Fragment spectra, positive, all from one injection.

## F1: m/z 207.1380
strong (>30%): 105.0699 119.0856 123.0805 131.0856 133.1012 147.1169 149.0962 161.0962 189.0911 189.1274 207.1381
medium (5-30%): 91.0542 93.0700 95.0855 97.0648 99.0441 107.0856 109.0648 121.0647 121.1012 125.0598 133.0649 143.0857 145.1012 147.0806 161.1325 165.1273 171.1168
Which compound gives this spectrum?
Ion formula C13H19O2+; adduct and structure open. Estimated probability 1.00. tR 7.8 min.
Peak assignments: 91.0542 = C7H7+; 93.0700 = C7H9+; 95.0855 = C7H11+; 97.0648 = C6H9O+; 99.0441 = C5H7O2+; 105.0699 = C8H9+; 107.0856 = C8H11+; 109.0648 = C7H9O+ loss of C6H10O; 119.0856 = C9H11+ loss of C4H8O2; 121.0647 = C8H9O+ loss of C5H10O; 125.0598 = C7H9O2+ loss of C6H10; 131.0856 = C10H11+ loss of C3H8O2; 133.0649 = C9H9O+ loss of C4H10O; 143.0857 = C11H11+ loss of C2H8O2; 145.1012 = C11H13+ loss of C2H6O2; 147.0806 = C10H11O+ loss of C3H8O; 147.1169 = C11H15+ loss of C2H4O2; 161.0962 = C11H13O+ loss of C2H6O; 161.1325 = C12H17+ loss of CH2O2; 165.1273 = C11H17O+ loss of C2H2O; 171.1168 = C13H15+ loss of 2 H2O; 189.1274 = C13H17O+ loss of H2O; 207.1381 = C13H19O2+ (precursor)

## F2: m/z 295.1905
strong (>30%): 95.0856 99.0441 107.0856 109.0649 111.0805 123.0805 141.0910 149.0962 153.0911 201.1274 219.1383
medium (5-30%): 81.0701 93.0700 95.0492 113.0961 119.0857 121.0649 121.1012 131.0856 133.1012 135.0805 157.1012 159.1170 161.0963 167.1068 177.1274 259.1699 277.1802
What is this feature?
Ion C17H27O4+, likely [M+H]+ of C17H26O4; structure open. Estimated probability 0.72. tR 8.1 min.
Peak assignments: 81.0701 = C6H9+; 93.0700 = C7H9+; 95.0492 = C6H7O+; 95.0856 = C7H11+; 99.0441 = C5H7O2+; 107.0856 = C8H11+; 109.0649 = C7H9O+; 111.0805 = C7H11O+; 113.0961 = C7H13O+; 119.0857 = C9H11+; 121.0649 = C8H9O+; 131.0856 = C10H11+; 141.0910 = C8H13O2+; 153.0911 = C9H13O2+; 157.1012 = C12H13+; 159.1170 = C12H15+; 161.0963 = C11H13O+; 167.1068 = C10H15O2+; 177.1274 = C12H17O+; 201.1274 = C14H17O+ loss of C3H10O3; 219.1383 = C14H19O2+ loss of C3H8O2; 259.1699 = C17H23O2+ loss of 2 H2O; 277.1802 = C17H25O3+ loss of H2O

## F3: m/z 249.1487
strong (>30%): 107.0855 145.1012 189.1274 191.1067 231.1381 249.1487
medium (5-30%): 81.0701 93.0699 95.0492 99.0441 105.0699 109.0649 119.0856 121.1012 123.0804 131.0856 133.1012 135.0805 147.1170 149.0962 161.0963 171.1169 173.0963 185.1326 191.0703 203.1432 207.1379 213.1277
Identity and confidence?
Ion formula C15H21O3+; adduct and structure open. Estimated probability 1.00. tR 7.8 min.
Peak assignments: 81.0701 = C6H9+; 93.0699 = C7H9+; 95.0492 = C6H7O+; 99.0441 = C5H7O2+; 105.0699 = C8H9+; 107.0855 = C8H11+; 109.0649 = C7H9O+; 119.0856 = C9H11+; 131.0856 = C10H11+; 145.1012 = C11H13+; 147.1170 = C11H15+; 161.0963 = C11H13O+ loss of C4H8O2; 171.1169 = C13H15+ loss of C2H6O3; 173.0963 = C12H13O+ loss of C3H8O2; 185.1326 = C14H17+ loss of CH2O2 + H2O; 189.1274 = C13H17O+ loss of C2H4O2; 191.0703 = C11H11O3+ loss of C4H10; 191.1067 = C12H15O2+ loss of C3H6O; 203.1432 = C14H19O+ loss of CH2O2; 207.1379 = C13H19O2+ loss of C2H2O; 213.1277 = C15H17O+ loss of 2 H2O; 231.1381 = C15H19O2+ loss of H2O; 249.1487 = C15H21O3+ (precursor)

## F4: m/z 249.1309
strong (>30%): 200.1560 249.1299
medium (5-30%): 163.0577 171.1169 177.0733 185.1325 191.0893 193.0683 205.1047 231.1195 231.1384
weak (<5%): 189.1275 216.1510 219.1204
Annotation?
Tentative composition C15H21OS+. Estimated probability 0.89. tR 7.9 min.
Peak assignments: 163.0577 = C10H11S+ loss of C5H10O; 171.1169 = C13H15+ loss of C2H6OS; 177.0733 = C11H13S+ loss of C4H8O; 185.1325 = C14H17+ loss of CH4OS; 191.0893 = C12H15S+ loss of C3H6O; 193.0683 = C11H13OS+ loss of C4H8; 200.1560 = C15H20+•; 205.1047 = C13H17S+ loss of C2H4O; 219.1204 = C14H19S+ loss of CH2O; 231.1195 = C15H19S+ loss of H2O; 249.1299 = C15H21OS+ (precursor)

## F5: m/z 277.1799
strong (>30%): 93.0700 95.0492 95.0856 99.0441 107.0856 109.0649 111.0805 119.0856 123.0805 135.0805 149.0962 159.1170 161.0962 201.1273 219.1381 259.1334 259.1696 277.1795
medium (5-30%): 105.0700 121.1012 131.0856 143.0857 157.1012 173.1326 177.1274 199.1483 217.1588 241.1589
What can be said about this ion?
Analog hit: 7alpha-Hydroxydehydrocostus lactone | C=C1CCC2(O)C(=C)C(=O)OC2C2C(=C)CCC12 | [M+H]+ | delta +30.0470 | +C2H6. Ion C17H25O3+, neutral C17H24O3. Treat the relationship as a lead only. Co-elutes with F2, which gives this ion as a fragment: possibly formed in the source. tR 8.1 min.
Peak assignments: 93.0700 = C7H9+; 95.0492 = C6H7O+; 95.0856 = C7H11+; 99.0441 = C5H7O2+; 105.0700 = C8H9+; 107.0856 = C8H11+; 109.0649 = C7H9O+; 119.0856 = C9H11+; 131.0856 = C10H11+; 143.0857 = C11H11+; 157.1012 = C12H13+; 159.1170 = C12H15+; 173.1326 = C13H17+; 177.1274 = C12H17O+; 201.1273 = C14H17O+ loss of C3H8O2; 217.1588 = C15H21O+ loss of C2H4O2; 219.1381 = C14H19O2+ loss of C3H6O; 241.1589 = C17H21O+ loss of 2 H2O; 259.1696 = C17H23O2+ loss of H2O; 277.1795 = C17H25O3+ (precursor)

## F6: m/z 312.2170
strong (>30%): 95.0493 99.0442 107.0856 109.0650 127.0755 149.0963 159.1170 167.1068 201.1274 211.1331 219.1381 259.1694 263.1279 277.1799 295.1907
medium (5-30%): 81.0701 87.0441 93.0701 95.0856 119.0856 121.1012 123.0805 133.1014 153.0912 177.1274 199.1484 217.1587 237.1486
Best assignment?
Ion C17H30NO4+, likely [M+NH4]+ of C17H26O4; structure open. Estimated probability 0.98. tR 8.0 min.
Peak assignments: 81.0701 = C6H9+; 87.0441 = C4H7O2+; 93.0701 = C7H9+; 95.0493 = C6H7O+; 95.0856 = C7H11+; 99.0442 = C5H7O2+; 107.0856 = C8H11+; 109.0650 = C7H9O+; 119.0856 = C9H11+; 127.0755 = C7H11O2+; 153.0912 = C9H13O2+; 159.1170 = C12H15+; 167.1068 = C10H15O2+; 177.1274 = C12H17O+; 199.1484 = C15H19+; 201.1274 = C14H17O+; 211.1331 = C12H19O3+; 217.1587 = C15H21O+ loss of C2H9NO3; 219.1381 = C14H19O2+ loss of C3H11NO2; 237.1486 = C14H21O3+ loss of C3H9NO; 259.1694 = C17H23O2+ loss of 2 H2O + NH3; 277.1799 = C17H25O3+ loss of H2O + NH3; 295.1907 = C17H27O4+ loss of NH3

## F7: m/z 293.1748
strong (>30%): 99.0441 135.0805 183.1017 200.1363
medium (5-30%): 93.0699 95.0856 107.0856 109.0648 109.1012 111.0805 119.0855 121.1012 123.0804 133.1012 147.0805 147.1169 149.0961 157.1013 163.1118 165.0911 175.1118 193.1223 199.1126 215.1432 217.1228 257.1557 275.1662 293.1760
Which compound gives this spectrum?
Ion formula C17H25O4+; adduct and structure open. Estimated probability 0.99. tR 7.8 min.
Peak assignments: 93.0699 = C7H9+; 95.0856 = C7H11+; 99.0441 = C5H7O2+; 107.0856 = C8H11+; 109.0648 = C7H9O+; 109.1012 = C8H13+; 111.0805 = C7H11O+; 119.0855 = C9H11+; 147.0805 = C10H11O+; 147.1169 = C11H15+; 157.1013 = C12H13+; 163.1118 = C11H15O+; 165.0911 = C10H13O2+; 175.1118 = C12H15O+; 183.1017 = C10H15O3+; 193.1223 = C12H17O2+; 199.1126 = C14H15O+ loss of C3H10O3; 215.1432 = C15H19O+ loss of C2H6O3; 217.1228 = C14H17O2+ loss of C3H8O2; 293.1760 = C17H25O4+ (precursor)

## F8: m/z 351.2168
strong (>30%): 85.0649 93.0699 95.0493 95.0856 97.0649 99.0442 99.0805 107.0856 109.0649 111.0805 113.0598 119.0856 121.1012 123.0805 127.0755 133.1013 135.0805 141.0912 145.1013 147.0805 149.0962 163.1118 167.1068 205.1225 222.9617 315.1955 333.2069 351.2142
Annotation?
Ion formula C20H31O5+; adduct and structure open. Estimated probability 1.00. tR 7.9 min.
Peak assignments: 85.0649 = C5H9O+; 93.0699 = C7H9+; 95.0493 = C6H7O+; 95.0856 = C7H11+; 97.0649 = C6H9O+; 99.0442 = C5H7O2+; 99.0805 = C6H11O+; 107.0856 = C8H11+; 109.0649 = C7H9O+; 111.0805 = C7H11O+; 113.0598 = C6H9O2+; 119.0856 = C9H11+; 127.0755 = C7H11O2+; 141.0912 = C8H13O2+; 145.1013 = C11H13+; 147.0805 = C10H11O+; 163.1118 = C11H15O+; 167.1068 = C10H15O2+; 205.1225 = C13H17O2+; 315.1955 = C20H27O3+ loss of 2 H2O; 333.2069 = C20H29O4+ loss of H2O; 351.2142 = C20H31O5+ (precursor)

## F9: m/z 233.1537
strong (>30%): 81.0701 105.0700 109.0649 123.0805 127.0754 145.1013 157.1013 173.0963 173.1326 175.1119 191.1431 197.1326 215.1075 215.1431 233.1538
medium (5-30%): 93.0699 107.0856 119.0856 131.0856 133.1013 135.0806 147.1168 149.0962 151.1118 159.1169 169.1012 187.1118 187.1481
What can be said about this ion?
Ion formula C15H21O2+; adduct and structure open. Estimated probability 1.00. tR 7.9 min.
Peak assignments: 81.0701 = C6H9+; 93.0699 = C7H9+; 105.0700 = C8H9+; 107.0856 = C8H11+; 109.0649 = C7H9O+; 119.0856 = C9H11+; 127.0754 = C7H11O2+; 131.0856 = C10H11+; 145.1013 = C11H13+ loss of C4H8O2; 147.1168 = C11H15+ loss of C4H6O2; 151.1118 = C10H15O+ loss of C5H6O; 157.1013 = C12H13+ loss of C3H8O2; 159.1169 = C12H15+ loss of C3H6O2; 169.1012 = C13H13+ loss of C2H8O2; 173.0963 = C12H13O+ loss of C3H8O; 173.1326 = C13H17+ loss of C2H4O2; 175.1119 = C12H15O+ loss of C3H6O; 187.1118 = C13H15O+ loss of C2H6O; 187.1481 = C14H19+ loss of CH2O2; 191.1431 = C13H19O+ loss of C2H2O; 197.1326 = C15H17+ loss of 2 H2O; 215.1431 = C15H19O+ loss of H2O; 233.1538 = C15H21O2+ (precursor)

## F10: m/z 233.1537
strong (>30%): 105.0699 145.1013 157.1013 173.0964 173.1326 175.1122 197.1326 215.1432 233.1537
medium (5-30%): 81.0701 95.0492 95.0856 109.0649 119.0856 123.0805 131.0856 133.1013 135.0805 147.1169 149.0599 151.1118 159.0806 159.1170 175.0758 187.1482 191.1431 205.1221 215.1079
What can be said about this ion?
Ion formula C15H21O2+; adduct and structure open. Estimated probability 1.00. tR 8.1 min.
Peak assignments: 81.0701 = C6H9+; 95.0492 = C6H7O+; 95.0856 = C7H11+; 105.0699 = C8H9+; 109.0649 = C7H9O+; 119.0856 = C9H11+; 131.0856 = C10H11+; 145.1013 = C11H13+ loss of C4H8O2; 147.1169 = C11H15+ loss of C4H6O2; 149.0599 = C9H9O2+ loss of C6H12; 151.1118 = C10H15O+ loss of C5H6O; 157.1013 = C12H13+ loss of C3H8O2; 159.0806 = C11H11O+ loss of C4H10O; 159.1170 = C12H15+ loss of C3H6O2; 173.0964 = C12H13O+ loss of C3H8O; 173.1326 = C13H17+ loss of C2H4O2; 175.0758 = C11H11O2+ loss of C4H10; 175.1122 = C12H15O+ loss of C3H6O; 187.1482 = C14H19+ loss of CH2O2; 191.1431 = C13H19O+ loss of C2H2O; 197.1326 = C15H17+ loss of 2 H2O; 205.1221 = C13H17O2+ loss of C2H4; 215.1432 = C15H19O+ loss of H2O; 233.1537 = C15H21O2+ (precursor)

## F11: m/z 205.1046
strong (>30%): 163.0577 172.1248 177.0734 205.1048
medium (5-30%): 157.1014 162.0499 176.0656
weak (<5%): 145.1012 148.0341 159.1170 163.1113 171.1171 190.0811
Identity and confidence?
Ion formula C13H17S+; adduct and structure open. Estimated probability 0.99. tR 8.0 min.
Peak assignments: 145.1012 = C11H13+ loss of C2H4S; 157.1014 = C12H13+ loss of CH4S; 163.0577 = C10H11S+ loss of C3H6; 172.1248 = C13H16+•; 176.0656 = C11H12S+•; 177.0734 = C11H13S+ loss of C2H4; 205.1048 = C13H17S+ (precursor)

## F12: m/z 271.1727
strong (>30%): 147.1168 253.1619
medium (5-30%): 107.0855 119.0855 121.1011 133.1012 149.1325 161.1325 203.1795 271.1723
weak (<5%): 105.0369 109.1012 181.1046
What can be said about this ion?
Ion formula C15H27O2S+; adduct and structure open. Estimated probability 0.91. tR 8.1 min.
Peak assignments: 107.0855 = C8H11+; 109.1012 = C8H13+; 119.0855 = C9H11+; 147.1168 = C11H15+; 149.1325 = C11H17+; 161.1325 = C12H17+; 181.1046 = C11H17S+ loss of C4H10O2; 203.1795 = C15H23+ loss of H4O2S; 253.1619 = C15H25OS+ loss of H2O; 271.1723 = C15H27O2S+ (precursor)

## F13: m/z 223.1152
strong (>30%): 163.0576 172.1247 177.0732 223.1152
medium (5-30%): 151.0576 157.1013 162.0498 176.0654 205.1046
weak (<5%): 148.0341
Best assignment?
Ion formula C13H19OS+; adduct and structure open. Class: Thiophenols. Estimated probability 1.00. tR 8.1 min.
Peak assignments: 151.0576 = C9H11S+ loss of C4H8O; 157.1013 = C12H13+ loss of CH6OS; 163.0576 = C10H11S+ loss of C3H8O; 172.1247 = C13H16+•; 176.0654 = C11H12S+•; 177.0732 = C11H13S+ loss of C2H6O; 205.1046 = C13H17S+ loss of H2O; 223.1152 = C13H19OS+ (precursor)

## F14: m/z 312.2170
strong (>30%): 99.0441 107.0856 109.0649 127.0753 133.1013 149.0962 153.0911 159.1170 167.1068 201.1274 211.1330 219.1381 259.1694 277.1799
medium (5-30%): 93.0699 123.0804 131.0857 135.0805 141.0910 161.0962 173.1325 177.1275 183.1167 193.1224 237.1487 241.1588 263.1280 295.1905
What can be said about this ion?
Ion C17H30NO4+, likely [M+NH4]+ of C17H26O4; structure open. Estimated probability 0.99. tR 7.9 min.
Peak assignments: 93.0699 = C7H9+; 99.0441 = C5H7O2+; 107.0856 = C8H11+; 109.0649 = C7H9O+; 127.0753 = C7H11O2+; 131.0857 = C10H11+; 141.0910 = C8H13O2+; 153.0911 = C9H13O2+; 159.1170 = C12H15+; 161.0962 = C11H13O+; 167.1068 = C10H15O2+; 177.1275 = C12H17O+; 183.1167 = C14H15+; 193.1224 = C12H17O2+; 201.1274 = C14H17O+; 211.1330 = C12H19O3+; 219.1381 = C14H19O2+ loss of C3H11NO2; 237.1487 = C14H21O3+ loss of C3H9NO; 241.1588 = C17H21O+ loss of H9NO3; 259.1694 = C17H23O2+ loss of 2 H2O + NH3; 277.1799 = C17H25O3+ loss of H2O + NH3; 295.1905 = C17H27O4+ loss of NH3

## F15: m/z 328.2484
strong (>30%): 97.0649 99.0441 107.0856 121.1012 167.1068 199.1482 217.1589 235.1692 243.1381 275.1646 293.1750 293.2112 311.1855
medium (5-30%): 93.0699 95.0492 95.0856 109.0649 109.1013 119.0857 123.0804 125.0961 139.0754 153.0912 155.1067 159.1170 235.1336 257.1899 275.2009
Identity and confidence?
Ion C18H34NO4+, likely [M+NH4]+ of C18H30O4; structure open. Estimated probability 0.99. tR 8.1 min.
Peak assignments: 93.0699 = C7H9+; 95.0492 = C6H7O+; 95.0856 = C7H11+; 97.0649 = C6H9O+; 99.0441 = C5H7O2+; 107.0856 = C8H11+; 109.0649 = C7H9O+; 109.1013 = C8H13+; 119.0857 = C9H11+; 125.0961 = C8H13O+; 139.0754 = C8H11O2+; 153.0912 = C9H13O2+; 155.1067 = C9H15O2+; 159.1170 = C12H15+; 167.1068 = C10H15O2+; 199.1482 = C15H19+; 217.1589 = C15H21O+; 235.1692 = C15H23O2+ loss of C3H11NO2; 257.1899 = C18H25O+ loss of H9NO3; 275.2009 = C18H27O2+ loss of 2 H2O + NH3; 293.2112 = C18H29O3+ loss of H2O + NH3

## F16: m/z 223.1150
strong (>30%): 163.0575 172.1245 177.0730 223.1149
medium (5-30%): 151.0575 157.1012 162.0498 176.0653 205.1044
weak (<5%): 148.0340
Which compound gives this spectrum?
Ion C13H19OS+, likely [M+H]+ of C13H18OS; structure open. Class: Thiophenols. Estimated probability 0.92. tR 8.0 min.
Peak assignments: 151.0575 = C9H11S+ loss of C4H8O; 157.1012 = C12H13+ loss of CH6OS; 163.0575 = C10H11S+ loss of C3H8O; 172.1245 = C13H16+•; 176.0653 = C11H12S+•; 177.0730 = C11H13S+ loss of C2H6O; 205.1044 = C13H17S+ loss of H2O; 223.1149 = C13H19OS+ (precursor)

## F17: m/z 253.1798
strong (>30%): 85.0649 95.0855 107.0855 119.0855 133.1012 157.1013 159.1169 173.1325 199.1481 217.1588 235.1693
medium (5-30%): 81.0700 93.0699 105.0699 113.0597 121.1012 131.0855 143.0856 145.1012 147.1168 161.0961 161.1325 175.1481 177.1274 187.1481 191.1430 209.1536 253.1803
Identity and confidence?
Ion formula C15H25O3+; adduct and structure open. Estimated probability 1.00. tR 8.1 min.
Peak assignments: 81.0700 = C6H9+; 85.0649 = C5H9O+; 93.0699 = C7H9+; 95.0855 = C7H11+; 105.0699 = C8H9+; 107.0855 = C8H11+; 113.0597 = C6H9O2+; 119.0855 = C9H11+; 131.0855 = C10H11+; 147.1168 = C11H15+; 157.1013 = C12H13+ loss of C3H12O3; 159.1169 = C12H15+ loss of C3H10O3; 161.1325 = C12H17+ loss of C3H8O3; 173.1325 = C13H17+ loss of C2H8O3; 175.1481 = C13H19+ loss of C2H6O3; 177.1274 = C12H17O+ loss of C3H8O2; 187.1481 = C14H19+ loss of CH6O3; 191.1430 = C13H19O+ loss of C2H6O2; 199.1481 = C15H19+ loss of 3 H2O; 209.1536 = C13H21O2+ loss of C2H4O; 217.1588 = C15H21O+ loss of 2 H2O; 235.1693 = C15H23O2+ loss of H2O; 253.1803 = C15H25O3+ (precursor)

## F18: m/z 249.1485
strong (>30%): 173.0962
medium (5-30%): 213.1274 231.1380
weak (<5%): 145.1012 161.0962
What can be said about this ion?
Ion formula C15H21O3+; adduct and structure open. Estimated probability 1.00. tR 8.0 min.
Peak assignments: 173.0962 = C12H13O+ loss of C3H8O2; 213.1274 = C15H17O+ loss of 2 H2O; 231.1380 = C15H19O2+ loss of H2O

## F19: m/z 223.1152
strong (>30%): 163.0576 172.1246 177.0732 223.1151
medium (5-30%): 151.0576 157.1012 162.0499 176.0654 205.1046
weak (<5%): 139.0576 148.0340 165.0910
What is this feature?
Ion formula C13H19OS+; adduct and structure open. Class: Thiophenols. Estimated probability 1.00. tR 8.2 min.
Peak assignments: 151.0576 = C9H11S+ loss of C4H8O; 157.1012 = C12H13+ loss of CH6OS; 163.0576 = C10H11S+ loss of C3H8O; 172.1246 = C13H16+•; 176.0654 = C11H12S+•; 177.0732 = C11H13S+ loss of C2H6O; 205.1046 = C13H17S+ loss of H2O; 223.1151 = C13H19OS+ (precursor)

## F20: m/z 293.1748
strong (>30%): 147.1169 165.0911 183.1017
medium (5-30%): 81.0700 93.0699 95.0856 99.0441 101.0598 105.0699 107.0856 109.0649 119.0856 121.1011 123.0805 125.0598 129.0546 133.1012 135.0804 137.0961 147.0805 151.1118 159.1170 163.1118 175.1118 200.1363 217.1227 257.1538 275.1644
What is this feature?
Ion formula C17H25O4+; adduct and structure open. Estimated probability 1.00. tR 8.1 min.
Peak assignments: 81.0700 = C6H9+; 93.0699 = C7H9+; 95.0856 = C7H11+; 99.0441 = C5H7O2+; 101.0598 = C5H9O2+; 105.0699 = C8H9+; 107.0856 = C8H11+; 109.0649 = C7H9O+; 119.0856 = C9H11+; 125.0598 = C7H9O2+; 129.0546 = C6H9O3+; 137.0961 = C9H13O+; 147.0805 = C10H11O+; 147.1169 = C11H15+; 151.1118 = C10H15O+; 159.1170 = C12H15+; 163.1118 = C11H15O+; 165.0911 = C10H13O2+; 175.1118 = C12H15O+; 183.1017 = C10H15O3+; 217.1227 = C14H17O2+ loss of C3H8O2; 257.1538 = C17H21O2+ loss of 2 H2O; 275.1644 = C17H23O3+ loss of H2O

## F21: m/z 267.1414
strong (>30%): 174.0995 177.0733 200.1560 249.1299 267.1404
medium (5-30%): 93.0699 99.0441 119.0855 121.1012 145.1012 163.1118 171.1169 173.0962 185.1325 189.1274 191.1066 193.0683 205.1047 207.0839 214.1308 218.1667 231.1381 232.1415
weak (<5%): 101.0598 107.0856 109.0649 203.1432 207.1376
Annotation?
Ion formula C15H23O2S+; adduct and structure open. Estimated probability 0.97. tR 8.0 min.
Peak assignments: 93.0699 = C7H9+; 99.0441 = C5H7O2+; 101.0598 = C5H9O2+; 107.0856 = C8H11+; 109.0649 = C7H9O+; 119.0855 = C9H11+; 145.1012 = C11H13+; 163.1118 = C11H15O+; 171.1169 = C13H15+ loss of C2H8O2S; 173.0962 = C12H13O+ loss of C3H10OS; 177.0733 = C11H13S+ loss of C4H10O2; 185.1325 = C14H17+ loss of CH6O2S; 189.1274 = C13H17O+ loss of C2H6OS; 191.1066 = C12H15O2+ loss of C3H8S; 193.0683 = C11H13OS+ loss of C4H10O; 200.1560 = C15H20+•; 203.1432 = C14H19O+ loss of CH4OS; 205.1047 = C13H17S+ loss of C2H6O2; 207.0839 = C12H15OS+ loss of C3H8O; 207.1376 = C13H19O2+ loss of C2H4S; 218.1667 = C15H22O+•; 231.1381 = C15H19O2+ loss of H4S; 267.1404 = C15H23O2S+ (precursor)

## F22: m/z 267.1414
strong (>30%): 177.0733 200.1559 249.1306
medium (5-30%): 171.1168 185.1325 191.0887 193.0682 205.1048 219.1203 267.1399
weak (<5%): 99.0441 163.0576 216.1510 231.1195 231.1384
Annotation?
Ion formula C15H23O2S+; adduct and structure open. Estimated probability 0.97. tR 7.9 min.
Peak assignments: 171.1168 = C13H15+ loss of C2H8O2S; 177.0733 = C11H13S+ loss of C4H10O2; 185.1325 = C14H17+ loss of CH6O2S; 191.0887 = C12H15S+ loss of C3H8O2; 193.0682 = C11H13OS+ loss of C4H10O; 200.1559 = C15H20+•; 205.1048 = C13H17S+ loss of C2H6O2; 219.1203 = C14H19S+ loss of CH4O2; 231.1195 = C15H19S+ loss of 2 H2O; 249.1306 = C15H21OS+ loss of H2O; 267.1399 = C15H23O2S+ (precursor)

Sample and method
Source given for the study: environmental samples
Acquired on: Q Exactive
Study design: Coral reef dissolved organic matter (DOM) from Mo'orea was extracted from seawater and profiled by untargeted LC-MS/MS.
Material: seawater DOM (PPL extract)
Method: Q Exactive LC-MS/MS, PPL extract
Setting: coral reef, Mo'orea
Data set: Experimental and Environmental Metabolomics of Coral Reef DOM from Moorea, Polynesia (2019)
